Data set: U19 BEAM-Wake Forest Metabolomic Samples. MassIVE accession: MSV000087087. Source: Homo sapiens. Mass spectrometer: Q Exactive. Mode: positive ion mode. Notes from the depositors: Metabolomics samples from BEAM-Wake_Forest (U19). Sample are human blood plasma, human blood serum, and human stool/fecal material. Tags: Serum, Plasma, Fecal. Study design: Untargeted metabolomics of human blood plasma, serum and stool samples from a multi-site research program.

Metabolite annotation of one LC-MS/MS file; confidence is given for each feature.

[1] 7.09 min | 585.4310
57.034[80] (C3H5O+)
57.070[100] (C4H9+)
59.050[287] (C3H7O+)
67.055[74] (C5H7+)
71.086[100] (C5H11+)
81.070[136] (C6H9+)
85.101[42] (C6H13+)
87.044[65] (C4H7O2+)
89.060[34]
91.889[42]
93.070[39]
95.086[66] (C7H11+)
96.914[35]
105.034[96] (C7H5O+)
105.070[62] (C8H9+)
107.086[64] (C8H11+)
109.101[506] (C8H13+)
110.105[31]
115.075[33]
117.091[47] (C6H13O2+)
119.086[89] (C9H11+)
123.117[38]
124.147[31]
133.101[54] (C10H13+)
135.117[41] (C10H15+)
145.101[70] (C11H13+)
149.060[999] (C9H9O2+)
150.063[104]
157.101[54] (C12H13+)
159.117[84] (C12H15+)
173.133[40]
187.149[36]
294.920[35]
336.796[38]
362.441[32]
383.216[32]
-> Ion C40H57O3+, likely [M+H]+ of C40H56O3; structure open. Likely class: Prenol lipids.
Chance of each structure for C40H56O3 [M+H]+: capsanthin, CC(C=CC=C(C)C=CC(=O)C1(C)CC(O)CC1(C)C)=CC=CC=C(C)C=CC=C(C)C=CC1=C(C)CC(O)CC1(C)C: 27%; CC(=O)CCCC(C)(C)C(=O)C=CC(C)=CC=CC(C)=CC=CC=C(C)C=CC=C(C)C=CC12OC1(C)CCCC2(C)C: 14%; Antheraxanthin, CC(C=CC=C(C)C=CC1=C(C)CC(O)CC1(C)C)=CC=CC=C(C)C=CC=C(C)C=CC12OC1(C)CC(O)CC2(C)C: 6%; something else: 53%

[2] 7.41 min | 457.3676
57.070[135] (C4H9+)
69.070[120] (C5H9+)
81.070[259] (C6H9+)
89.060[158]
91.887[88]
91.890[123]
95.086[488] (C7H11+)
97.101[96] (C7H13+)
107.086[114] (C8H11+)
109.101[260] (C8H13+)
119.086[115] (C9H11+)
121.101[252] (C9H13+)
123.117[161] (C9H15+)
133.101[100] (C10H13+)
135.117[131] (C10H15+)
137.133[340] (C10H17+)
145.101[121] (C11H13+)
149.133[105] (C11H17+)
153.091[93] (C9H13O2+)
159.117[82] (C12H15+)
169.848[81]
173.133[105] (C13H17+)
175.148[210] (C13H19+)
229.195[115] (C17H25+)
243.211[348] (C18H27+)
255.211[91] (C19H27+)
280.108[79]
301.216[156] (C20H29O2+)
312.081[84]
315.232[91] (C21H31O2+)
355.264[94] (C24H35O2+)
367.872[78]
411.363[134] (C29H47O+)
439.357[999] (C30H47O2+)
440.361[377]
457.367[193] (C30H49O3+ precursor)
-> Ion C30H49O3+, likely [M+H]+ of C30H48O3; structure open.

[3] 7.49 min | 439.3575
55.055[47] (C4H7+)
67.055[69] (C5H7+)
69.070[59] (C5H9+)
73.951[60]
81.070[88] (C6H9+)
89.060[96]
95.086[321] (C7H11+)
97.065[87] (C6H9O+)
104.086[54]
105.070[57] (C8H9+)
107.086[78] (C8H11+)
109.101[135] (C8H13+)
121.102[98] (C9H13+)
123.081[118] (C8H11O+)
123.117[60] (C9H15+)
137.097[71] (C9H13O+)
137.133[61] (C10H17+)
141.091[223] (C8H13O2+)
147.117[75] (C11H15+)
149.096[99] (C10H13O+)
149.133[76] (C11H17+)
161.132[50] (C12H17+)
161.196[58]
173.133[59] (C13H17+)
181.054[61]
293.063[54]
421.347[169] (C30H45O+)
439.357[999] (C30H47O2+ precursor)
-> Composition C30H47O2+; not identified further.

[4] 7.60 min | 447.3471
50.965[36]
53.902[41]
55.055[51] (C4H7+)
57.070[221] (C4H9+)
69.070[181] (C5H9+)
71.086[111] (C5H11+)
81.070[246] (C6H9+)
83.086[196] (C6H11+)
95.086[279] (C7H11+)
97.101[128] (C7H13+)
102.130[46]
109.102[125] (C8H13+)
111.117[76] (C8H15+)
123.117[56] (C9H15+)
125.060[54] (C7H9O2+)
137.060[104] (C8H9O2+)
138.068[82]
143.107[60] (C8H15O2+)
151.076[82] (C9H11O2+)
167.070[999] (C9H11O3+)
168.074[93]
177.092[64] (C11H13O2+)
179.071[70] (C10H11O3+)
181.926[52]
191.107[323] (C12H15O2+)
205.087[84] (C12H13O3+)
205.123[51] (C13H17O2+)
207.102[74] (C12H15O3+)
248.085[52]
250.093[51]
307.361[55]
401.677[55]
405.337[77] (C26H45O3+)
-> Composition C28H47O4+; not identified further.

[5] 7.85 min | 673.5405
57.070[80] (C4H9+)
69.070[69] (C5H9+)
81.070[125] (C6H9+)
83.086[56] (C6H11+)
91.888[65]
95.086[115] (C7H11+)
107.086[99] (C8H11+)
109.101[109] (C8H13+)
121.101[70] (C9H13+)
123.117[59] (C9H15+)
125.096[89] (C8H13O+)
145.101[182] (C11H13+)
147.080[51] (C10H11O+)
147.117[132] (C11H15+)
149.133[168] (C11H17+)
159.117[93] (C12H15+)
161.133[61] (C12H17+)
163.148[77] (C12H19+)
199.149[78] (C15H19+)
201.165[79] (C15H21+)
213.164[64] (C16H21+)
215.180[121] (C16H23+)
227.143[146] (C16H19O+)
245.153[203] (C16H21O2+)
247.243[67] (C18H31+)
255.174[66] (C18H23O+)
283.264[56] (C18H35O2+)
309.258[579] (C23H33+)
310.261[163]
319.242[80] (C24H31+)
337.253[312] (C24H33O+)
338.257[59]
355.263[999] (C24H35O2+)
356.266[297]
357.280[55] (C24H37O2+)
373.274[71] (C24H37O3+)
-> Ion C42H73O6+, likely [M+H]+ of C42H72O6; structure open. Likely class: Steroids and steroid derivatives.
Chance of each structure for C42H72O6 [M+H]+: CCCCCCC(O)CCCCCCCCCCC(=O)OC1CCC2(C)C(CCC3C2CC(=O)C2(C)C(C(C)CCC(=O)O)CCC32)C1 (in silico): 9%; CCCCCCCCC=CCCCCCCCC(=O)OC1CCC2(C)C(C1)CC(O)C1C2CC(O)C2(C)C(C(C)CCC(=O)O)CCC12: 7%; something else: 84%

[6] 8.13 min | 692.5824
57.070[73] (C4H9+)
69.070[66] (C5H9+)
81.070[188] (C6H9+)
83.086[99] (C6H11+)
93.070[83] (C7H9+)
95.086[143] (C7H11+)
107.086[149] (C8H11+)
109.101[131] (C8H13+)
119.086[68] (C9H11+)
121.101[159] (C9H13+)
133.102[86] (C10H13+)
135.117[215] (C10H15+)
147.117[167] (C11H15+)
149.133[193] (C11H17+)
161.132[119] (C12H17+)
163.148[94] (C12H19+)
175.148[93] (C13H19+)
177.164[72] (C13H21+)
193.123[59] (C12H17O2+)
195.138[71] (C12H19O2+)
201.165[91] (C15H21+)
215.180[162] (C16H23+)
221.153[90] (C14H21O2+)
229.195[77] (C17H25+)
243.211[65] (C18H27+)
247.169[102] (C16H23O2+)
247.242[71] (C18H31+)
261.185[117] (C17H25O2+)
265.253[104] (C18H33O+)
275.201[80] (C18H27O2+)
283.263[134] (C18H35O2+)
311.274[79] (C23H35+)
321.258[107] (C24H33+)
339.269[213] (C24H35O+)
357.279[999] (C24H37O2+)
358.282[224]
-> Ion C42H78NO6+, likely [M+NH4]+ of C42H74O6; structure open.
Chance of each structure for C42H74O6 [M+NH4]+: CCCCCCC(O)CCCCCCCCCCC(=O)OC1CCC2(C)C(C1)CC(O)C1C2CCC2(C)C(C(C)CCC(=O)O)CCC12 (in silico): 5%; CCCCCCC(O)CCCCCCCCCCC(=O)OC1CCC2(C)C(CCC3C2CC(O)C2(C)C(C(C)CCC(=O)O)CCC32)C1 (in silico): 5%; something else: 90%
